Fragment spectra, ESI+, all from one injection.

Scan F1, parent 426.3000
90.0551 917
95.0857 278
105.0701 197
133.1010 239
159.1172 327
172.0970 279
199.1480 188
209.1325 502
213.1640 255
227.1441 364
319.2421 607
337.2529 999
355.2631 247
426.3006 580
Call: Ion C27H40NO3+, likely [M+H-2H2O]+ of C27H43NO5; structure open. Class: Steroids and steroid derivatives. Eluted at 278 s.
Annotated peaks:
  90.0551: C3H8NO2+
  95.0857: C7H11+
  105.0701: C8H9+
  133.1010: C10H13+
  159.1172: C12H15+
  172.0970: C8H14NO3+
  199.1480: C15H19+
  209.1325: C16H17+
  213.1640: C16H21+
  227.1441: C16H19O+ (loss of C11H21NO2)
  319.2421: C24H31+ (loss of C3H9NO3)
  337.2529: C24H33O+ (loss of C3H7NO2)
  355.2631: C24H35O2+ (loss of C3H5NO)
  426.3006: C27H40NO3+ (precursor)

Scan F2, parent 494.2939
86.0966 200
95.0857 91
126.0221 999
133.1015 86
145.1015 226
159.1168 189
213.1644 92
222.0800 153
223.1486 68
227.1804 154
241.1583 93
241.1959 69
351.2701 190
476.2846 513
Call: Ion C27H44NO5S+, likely [M+H-2H2O]+ of C27H47NO7S; structure open. Class: Steroids and steroid derivatives. Eluted at 265 s.
Structure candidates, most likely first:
  CC(CCCC(=O)NCCS(=O)(=O)O)C1CCC2C3C(O)CC4CC(O)CCC4(C)C3CC(O)C12C as [M+H-2H2O]+ (in silico): 0.15
  CC(C1CC1C(=O)NCCS(=O)(=O)O)C1CCC2C3C(O)CC4CC(O)CCC4(C)C3CCC12C as [M+H-H2O]+: 0.13
  other: 0.72
Annotated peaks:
  86.0966: C5H12N+
  95.0857: C7H11+
  126.0221: C2H8NO3S+
  133.1015: C10H13+
  145.1015: C11H13+
  159.1168: C12H15+
  213.1644: C16H21+
  222.0800: C8H16NO4S+
  223.1486: C17H19+
  227.1804: C17H23+
  241.1583: C17H21O+
  241.1959: C18H25+
  351.2701: C25H35O+ (loss of C2H9NO4S)
  476.2846: C27H42NO4S+ (loss of H2O)

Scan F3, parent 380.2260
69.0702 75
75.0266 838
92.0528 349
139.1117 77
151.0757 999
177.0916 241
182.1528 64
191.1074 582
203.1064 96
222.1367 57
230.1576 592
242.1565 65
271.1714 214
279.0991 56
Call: Ion C21H34NO3S+, likely [M+H]+ of C21H33NO3S; structure open. Class: Benzopyrans. Eluted at 322 s.
Structure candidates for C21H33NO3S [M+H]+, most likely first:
  CSCCNC(=O)C(C)CCCC1(C)CCc2cc(O)c(C)c(C)c2O1 (in silico): 0.21
  other: 0.79
Annotated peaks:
  69.0702: C5H9+
  75.0266: C3H7S+
  92.0528: C3H10NS+
  139.1117: C9H15O+
  151.0757: C9H11O2+
  177.0916: C11H13O2+
  191.1074: C12H15O2+ (loss of C9H19NOS)
  203.1064: C13H15O2+ (loss of C8H19NOS)
  230.1576: C12H24NOS+ (loss of C9H10O2)

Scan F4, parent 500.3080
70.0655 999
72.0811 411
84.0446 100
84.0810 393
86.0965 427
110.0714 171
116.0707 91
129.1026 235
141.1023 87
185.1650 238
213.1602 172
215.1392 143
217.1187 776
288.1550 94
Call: Ion C23H42N5O7+, likely [M+H]+ of C23H41N5O7; structure open. Class: Polypeptides. Eluted at 123 s.
Annotated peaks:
  70.0655: C4H8N+
  72.0811: C4H10N+
  84.0446: C4H6NO+
  84.0810: C5H10N+
  86.0965: C5H12N+
  110.0714: C5H8N3+
  116.0707: C5H10NO2+
  141.1023: C7H13N2O+
  185.1650: C10H21N2O+
  213.1602: C11H21N2O2+
  215.1392: C10H19N2O3+
  217.1187: C9H17N2O4+
  288.1550: C12H22N3O5+

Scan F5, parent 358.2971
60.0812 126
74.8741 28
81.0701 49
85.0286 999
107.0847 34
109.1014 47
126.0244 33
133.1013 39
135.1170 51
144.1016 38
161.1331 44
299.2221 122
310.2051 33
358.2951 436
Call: The ion is C20H40NO4+. Class: Fatty Acyls. Eluted at 329 s.
Annotated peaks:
  60.0812: C3H10N+
  81.0701: C6H9+
  85.0286: C4H5O2+
  109.1014: C8H13+
  135.1170: C10H15+
  161.1331: C12H17+ (loss of C8H23NO4)
  299.2221: C17H31O4+ (loss of C3H9N)
  358.2951: C20H40NO4+ (precursor)

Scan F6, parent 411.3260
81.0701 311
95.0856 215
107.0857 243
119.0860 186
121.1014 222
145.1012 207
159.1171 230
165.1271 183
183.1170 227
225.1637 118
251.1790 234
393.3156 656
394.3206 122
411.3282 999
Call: The ion is C28H43O2+. Class: Steroids and steroid derivatives. Eluted at 263 s.
Annotated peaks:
  81.0701: C6H9+
  95.0856: C7H11+
  107.0857: C8H11+
  119.0860: C9H11+
  121.1014: C9H13+
  145.1012: C11H13+
  159.1171: C12H15+
  165.1271: C11H17O+
  183.1170: C14H15+
  225.1637: C17H21+ (loss of C11H22O2)
  251.1790: C19H23+ (loss of C9H20O2)
  393.3156: C28H41O+ (loss of H2O)
  411.3282: C28H43O2+ (precursor)

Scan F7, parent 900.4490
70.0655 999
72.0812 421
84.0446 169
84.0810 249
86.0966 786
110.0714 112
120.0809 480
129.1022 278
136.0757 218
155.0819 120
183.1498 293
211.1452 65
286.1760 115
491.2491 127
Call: Ion C47H62N7O11+, likely [M+H]+ of C47H61N7O11; structure open. Eluted at 239 s.
Annotated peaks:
  70.0655: C4H8N+
  72.0812: C4H10N+
  84.0446: C4H6NO+
  84.0810: C5H10N+
  86.0966: C5H12N+
  110.0714: C5H8N3+
  120.0809: C8H10N+
  136.0757: C8H10NO+
  155.0819: C7H11N2O2+
  183.1498: C10H19N2O+
  211.1452: C11H19N2O2+
  286.1760: C13H24N3O4+

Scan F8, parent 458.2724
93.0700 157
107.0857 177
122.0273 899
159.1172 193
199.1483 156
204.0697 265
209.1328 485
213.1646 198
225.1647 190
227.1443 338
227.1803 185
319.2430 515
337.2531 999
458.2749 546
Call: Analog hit: Cys-UDCA | CC(CCC(=O)NC(CS)C(=O)O)C1CCC2C3C(O)CC4CC(O)CCC4(C)C3CCC12C | [M+H-2H2O]+ | delta -2.0157 | -H2. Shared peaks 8, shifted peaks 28. That gives C27H40NO3S+. Treat the relationship as a lead only. Eluted at 286 s.
Annotated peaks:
  107.0857: C8H11+
  122.0273: C3H8NO2S+
  159.1172: C12H15+
  199.1483: C15H19+
  204.0697: C8H14NO3S+
  209.1328: C16H17+
  213.1646: C16H21+
  225.1647: C17H21+
  227.1443: C16H19O+
  227.1803: C17H23+
  319.2430: C24H31+ (loss of C3H9NO3S)
  337.2531: C24H33O+ (loss of C3H7NO2S)
  458.2749: C27H40NO3S+ (precursor)

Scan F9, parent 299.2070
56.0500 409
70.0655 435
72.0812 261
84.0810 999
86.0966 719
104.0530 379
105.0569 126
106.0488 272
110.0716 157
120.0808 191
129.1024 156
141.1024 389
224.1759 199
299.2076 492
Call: Ion formula probably C14H27N4O3+. Eluted at 143 s.
Annotated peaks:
  56.0500: C3H6N+
  70.0655: C4H8N+
  72.0812: C4H10N+
  84.0810: C5H10N+
  86.0966: C5H12N+
  110.0716: C5H8N3+ (loss of C9H19NO3)
  120.0808: C8H10N+ (loss of C6H17N3O3)
  141.1024: C7H13N2O+ (loss of C7H14N2O2)
  224.1759: C12H22N3O+ (loss of C2H5NO2)
  299.2076: C14H27N4O3+ (precursor)

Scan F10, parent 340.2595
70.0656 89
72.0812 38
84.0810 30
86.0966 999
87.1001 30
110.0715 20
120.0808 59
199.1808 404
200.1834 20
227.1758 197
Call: The ion is C18H34N3O3+. This ion alone may not settle the call. Eluted at 194 s.
Annotated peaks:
  70.0656: C4H8N+
  86.0966: C5H12N+
  120.0808: C8H10N+
  199.1808: C11H23N2O+ (loss of C7H11NO2)
  227.1758: C12H23N2O2+ (loss of C6H11NO)

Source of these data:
Organism: Mus musculus
Acquired on: Q Exactive
Study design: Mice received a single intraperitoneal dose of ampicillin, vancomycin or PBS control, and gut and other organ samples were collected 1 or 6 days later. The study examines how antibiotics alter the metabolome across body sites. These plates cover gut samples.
Extract: methanol-water (1:1)
Method: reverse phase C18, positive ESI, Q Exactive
Title: ABX 3D Mouse Plates 1-16
